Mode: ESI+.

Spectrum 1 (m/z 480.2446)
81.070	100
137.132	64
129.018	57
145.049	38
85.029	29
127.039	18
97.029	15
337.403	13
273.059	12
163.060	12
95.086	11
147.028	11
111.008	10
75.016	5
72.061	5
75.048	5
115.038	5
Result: Assigned ions: 145.049 C6H9O4+, 137.132 C10H17+, 129.018 C5H5O4+, 127.039 C6H7O3+, 85.029 C4H5O2+, 81.070 C6H9+. Likely formula C21H34O11 ([M+NH4]+, ion C21H38NO11+). Estimated probability 0.96. Eluted at 5.5 min.

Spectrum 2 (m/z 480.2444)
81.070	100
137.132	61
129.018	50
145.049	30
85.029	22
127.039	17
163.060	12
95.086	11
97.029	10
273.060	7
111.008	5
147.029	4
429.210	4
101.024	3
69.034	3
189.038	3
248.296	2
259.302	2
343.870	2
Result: Likely formula C21H34O11 ([M+NH4]+, ion C21H38NO11+). Estimated probability 0.96. Eluted at 5.5 min.

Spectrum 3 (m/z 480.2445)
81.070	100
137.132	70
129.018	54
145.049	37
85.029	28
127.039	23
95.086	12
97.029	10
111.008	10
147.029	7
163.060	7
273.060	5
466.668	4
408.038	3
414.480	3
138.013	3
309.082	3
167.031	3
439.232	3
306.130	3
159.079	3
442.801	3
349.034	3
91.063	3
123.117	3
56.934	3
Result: Likely formula C21H34O11 ([M+NH4]+, ion C21H38NO11+). Estimated probability 0.96. Eluted at 5.5 min.

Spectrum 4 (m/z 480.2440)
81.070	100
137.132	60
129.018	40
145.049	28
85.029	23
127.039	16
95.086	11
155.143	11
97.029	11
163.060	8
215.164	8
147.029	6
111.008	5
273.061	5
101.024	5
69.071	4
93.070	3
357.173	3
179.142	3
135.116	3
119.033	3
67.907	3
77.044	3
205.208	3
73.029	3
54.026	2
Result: Likely formula C21H34O11 ([M+NH4]+, ion C21H38NO11+). Estimated probability 0.96. Eluted at 5.5 min.

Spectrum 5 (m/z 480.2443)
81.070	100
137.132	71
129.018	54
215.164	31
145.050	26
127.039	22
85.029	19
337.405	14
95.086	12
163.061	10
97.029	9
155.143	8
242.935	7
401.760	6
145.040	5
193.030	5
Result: Likely formula C21H34O11 ([M+NH4]+, ion C21H38NO11+). Estimated probability 0.94. Eluted at 5.5 min.

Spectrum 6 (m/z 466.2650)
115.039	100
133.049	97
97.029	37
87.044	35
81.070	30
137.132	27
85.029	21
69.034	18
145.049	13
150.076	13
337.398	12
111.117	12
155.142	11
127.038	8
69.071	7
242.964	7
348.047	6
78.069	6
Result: Fragment formulas: 133.049 C5H9O4+, 115.039 C5H7O3+, 97.029 C5H5O2+. Likely formula C21H36O10 ([M+NH4]+, ion C21H40NO10+). Class: Prenol lipids. Estimated probability 0.95. Eluted at 5.6 min.

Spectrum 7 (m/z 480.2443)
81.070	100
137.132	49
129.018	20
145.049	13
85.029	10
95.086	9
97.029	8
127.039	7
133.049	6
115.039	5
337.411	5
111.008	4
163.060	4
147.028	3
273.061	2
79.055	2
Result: Fragment formulas: 145.049 C6H9O4+, 137.132 C10H17+, 129.018 C5H5O4+, 95.086 C7H11+, 85.029 C4H5O2+, 81.070 C6H9+. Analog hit: Linalyl beta-vicianoside | C=CC(C)(CCC=C(C)C)OC1OC(COC2OCC(O)C(O)C2O)C(O)C(O)C1O | [M+NH4]+ | delta +13.9793 | +O -H2. Ion C21H38NO11+, neutral C21H34O11. Treat the relationship as a lead only. Eluted at 5.6 min.

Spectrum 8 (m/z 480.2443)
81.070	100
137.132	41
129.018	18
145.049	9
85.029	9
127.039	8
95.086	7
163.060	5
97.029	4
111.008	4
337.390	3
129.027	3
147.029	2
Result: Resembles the [M+NH4]+ spectrum of Linalyl beta-vicianoside (C=CC(C)(CCC=C(C)C)OC1OC(COC2OCC(O)C(O)C2O)C(O)C(O)C1O, m/z 466.2647); the precursor differs by +O -H2. Formula C21H34O11, [M+NH4]+. The scaffold is a hypothesis. Eluted at 5.6 min.

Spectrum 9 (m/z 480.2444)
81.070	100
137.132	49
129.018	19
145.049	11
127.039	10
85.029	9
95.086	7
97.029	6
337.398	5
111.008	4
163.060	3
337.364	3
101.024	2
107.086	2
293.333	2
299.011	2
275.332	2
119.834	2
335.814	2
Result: Fragment formulas: 137.132 C10H17+, 81.070 C6H9+. Likely formula C21H34O11 ([M+NH4]+, ion C21H38NO11+). Estimated probability 0.95. Eluted at 5.6 min.

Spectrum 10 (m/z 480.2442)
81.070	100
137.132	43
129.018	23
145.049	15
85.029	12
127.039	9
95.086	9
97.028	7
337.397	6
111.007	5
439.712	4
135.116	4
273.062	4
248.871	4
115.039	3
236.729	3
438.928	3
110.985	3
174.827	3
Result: Likely formula C21H34O11 ([M+NH4]+, ion C21H38NO11+). Estimated probability 0.95. Eluted at 5.6 min.

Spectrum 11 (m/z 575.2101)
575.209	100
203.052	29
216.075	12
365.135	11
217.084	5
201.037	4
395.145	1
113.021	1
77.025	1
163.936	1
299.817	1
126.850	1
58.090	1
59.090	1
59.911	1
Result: Fragments: 217.084 C11H14NaO3+, 203.052 C6H12NaO6+, 201.037 C6H10NaO6+, 113.021 C3H6NaO3+. Likely formula C27H36O12 ([M+Na]+, ion C27H36NaO12+). Estimated probability 0.96. Eluted at 5.7 min.
Chance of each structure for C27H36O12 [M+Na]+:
C=CCc1cc(OC)c(OC(CO)C(OC2OC(CO)C(O)C(O)C2O)c2ccc(O)c(OC)c2)c(OC)c1 (in silico), p=0.13
COCC=Cc1ccc(OC(CO)C(OC2OC(CO)C(O)C(O)C2O)c2ccc(O)c(OC)c2)c(OC)c1 (in silico), p=0.08
none of these, p=0.79

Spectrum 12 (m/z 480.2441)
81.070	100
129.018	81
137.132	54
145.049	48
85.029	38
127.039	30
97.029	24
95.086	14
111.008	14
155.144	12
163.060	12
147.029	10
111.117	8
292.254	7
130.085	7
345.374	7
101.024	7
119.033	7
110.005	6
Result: Likely formula C21H34O11 ([M+NH4]+, ion C21H38NO11+). Estimated probability 0.96. Eluted at 5.7 min.

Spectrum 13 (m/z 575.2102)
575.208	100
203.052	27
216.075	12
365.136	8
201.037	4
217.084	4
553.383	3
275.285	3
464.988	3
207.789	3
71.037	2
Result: Assigned ions: 365.136 C20H22NaO5+, 217.084 C11H14NaO3+, 203.052 C6H12NaO6+, 201.037 C6H10NaO6+. Likely formula C27H36O12 ([M+Na]+, ion C27H36NaO12+). Estimated probability 0.95. Eluted at 5.7 min.
Chance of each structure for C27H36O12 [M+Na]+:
C=CCc1cc(OC)c(OC(CO)C(OC2OC(CO)C(O)C(O)C2O)c2ccc(O)c(OC)c2)c(OC)c1 (in silico), p=0.13
COCC=Cc1ccc(OC(CO)C(OC2OC(CO)C(O)C(O)C2O)c2ccc(O)c(OC)c2)c(OC)c1 (in silico), p=0.08
none of these, p=0.79

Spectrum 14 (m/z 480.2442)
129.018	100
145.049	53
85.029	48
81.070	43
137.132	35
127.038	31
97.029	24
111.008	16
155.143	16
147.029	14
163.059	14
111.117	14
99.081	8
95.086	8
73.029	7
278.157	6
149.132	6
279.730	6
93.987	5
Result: Likely formula C21H34O11 ([M+NH4]+, ion C21H38NO11+). Estimated probability 0.95. Eluted at 5.7 min.

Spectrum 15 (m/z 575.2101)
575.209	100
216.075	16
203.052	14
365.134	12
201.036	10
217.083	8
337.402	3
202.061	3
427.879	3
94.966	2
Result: Peaks explained: 217.083 C11H14NaO3+, 203.052 C6H12NaO6+, 201.036 C6H10NaO6+. Likely formula C27H36O12 ([M+Na]+, ion C27H36NaO12+). Estimated probability 0.95. Eluted at 5.7 min.
Chance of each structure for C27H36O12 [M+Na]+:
C=CCc1cc(OC)c(OC(CO)C(OC2OC(CO)C(O)C(O)C2O)c2ccc(O)c(OC)c2)c(OC)c1 (in silico), p=0.13
COCC=Cc1ccc(OC(CO)C(OC2OC(CO)C(O)C(O)C2O)c2ccc(O)c(OC)c2)c(OC)c1 (in silico), p=0.08
none of these, p=0.79

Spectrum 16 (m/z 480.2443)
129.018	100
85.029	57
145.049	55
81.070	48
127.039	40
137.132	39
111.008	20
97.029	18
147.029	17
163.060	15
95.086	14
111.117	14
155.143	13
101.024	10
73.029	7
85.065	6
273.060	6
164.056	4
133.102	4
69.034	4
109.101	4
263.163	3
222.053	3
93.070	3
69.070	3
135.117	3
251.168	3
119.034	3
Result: Fragment formulas: 129.018 C5H5O4+, 85.029 C4H5O2+. Likely formula C21H34O11 ([M+NH4]+, ion C21H38NO11+). Estimated probability 0.95. Eluted at 5.7 min.

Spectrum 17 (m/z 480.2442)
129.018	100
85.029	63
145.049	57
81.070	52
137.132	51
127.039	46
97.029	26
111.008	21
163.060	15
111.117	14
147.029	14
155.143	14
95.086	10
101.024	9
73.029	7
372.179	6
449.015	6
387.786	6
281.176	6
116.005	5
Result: Fragments: 145.049 C6H9O4+, 137.132 C10H17+, 129.018 C5H5O4+, 127.039 C6H7O3+, 85.029 C4H5O2+, 81.070 C6H9+. Likely formula C21H34O11 ([M+NH4]+, ion C21H38NO11+). Estimated probability 0.95. Eluted at 5.7 min.

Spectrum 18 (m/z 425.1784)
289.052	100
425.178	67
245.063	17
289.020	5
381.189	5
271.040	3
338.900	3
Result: Main product ions: 381.189 C18H30NaO7+, 289.052 C9H14NaO9+, 245.063 C8H14NaO7+. Likely formula C19H30O9 ([M+Na]+, ion C19H30NaO9+). Estimated probability 0.99. Eluted at 5.8 min.
Chance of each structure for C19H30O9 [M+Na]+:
C=CC(C)(CCC=C(C)C)OC1OC(COC(=O)CC(=O)O)C(O)C(O)C1O, p=0.30
CC(C)=CCCC(C)=CCOC1OC(COC(=O)CC(=O)O)C(O)C(O)C1O, p=0.26
none of these, p=0.44

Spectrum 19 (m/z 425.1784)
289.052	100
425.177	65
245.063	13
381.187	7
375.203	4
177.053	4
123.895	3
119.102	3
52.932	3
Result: Assigned ions: 289.052 C9H14NaO9+, 245.063 C8H14NaO7+. Likely formula C19H30O9 ([M+Na]+, ion C19H30NaO9+). Estimated probability 0.98. Eluted at 5.8 min.
Chance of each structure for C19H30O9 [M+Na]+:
C=CC(C)(CCC=C(C)C)OC1OC(COC(=O)CC(=O)O)C(O)C(O)C1O, p=0.30
CC(C)=CCCC(C)=CCOC1OC(COC(=O)CC(=O)O)C(O)C(O)C1O, p=0.26
none of these, p=0.44

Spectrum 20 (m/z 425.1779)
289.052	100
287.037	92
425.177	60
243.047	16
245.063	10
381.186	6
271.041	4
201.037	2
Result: Fragments: 289.052 C9H14NaO9+, 243.047 C8H12NaO7+. Likely formula C19H30O9 ([M+Na]+, ion C19H30NaO9+). Estimated probability 0.98. Eluted at 6.0 min.
Chance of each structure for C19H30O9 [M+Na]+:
C=CC(C)(CCC=C(C)C)OC1OC(COC(=O)CC(=O)O)C(O)C(O)C1O, p=0.49
CC(C)=CCCC(C)=CCOC1OC(COC(=O)CC(=O)O)C(O)C(O)C1O, p=0.18
none of these, p=0.33

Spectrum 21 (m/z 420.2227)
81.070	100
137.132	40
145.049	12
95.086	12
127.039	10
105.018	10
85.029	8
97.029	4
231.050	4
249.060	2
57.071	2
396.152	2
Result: Likely formula C19H30O9 ([M+NH4]+, ion C19H34NO9+). Estimated probability 0.98. Eluted at 6.0 min.
Chance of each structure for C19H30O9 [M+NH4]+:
C=CC(C)(CCC=C(C)C)OC1OC(COC(=O)CC(=O)O)C(O)C(O)C1O, p=0.44
CC(C)=CCCC(C)=CCOC1OC(COC(=O)CC(=O)O)C(O)C(O)C1O, p=0.33
none of these, p=0.23

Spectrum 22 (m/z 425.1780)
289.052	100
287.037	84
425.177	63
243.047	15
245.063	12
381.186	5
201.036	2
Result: Likely formula C19H30O9 ([M+Na]+, ion C19H30NaO9+). Estimated probability 0.98. Eluted at 6.0 min.
Chance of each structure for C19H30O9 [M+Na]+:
C=CC(C)(CCC=C(C)C)OC1OC(COC(=O)CC(=O)O)C(O)C(O)C1O, p=0.49
CC(C)=CCCC(C)=CCOC1OC(COC(=O)CC(=O)O)C(O)C(O)C1O, p=0.18
none of these, p=0.33

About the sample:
Species: Cinnamomum verum
MS platform: Orbitrap Fusion
Material: stem
Setting: botanical garden, adult live plants
Title: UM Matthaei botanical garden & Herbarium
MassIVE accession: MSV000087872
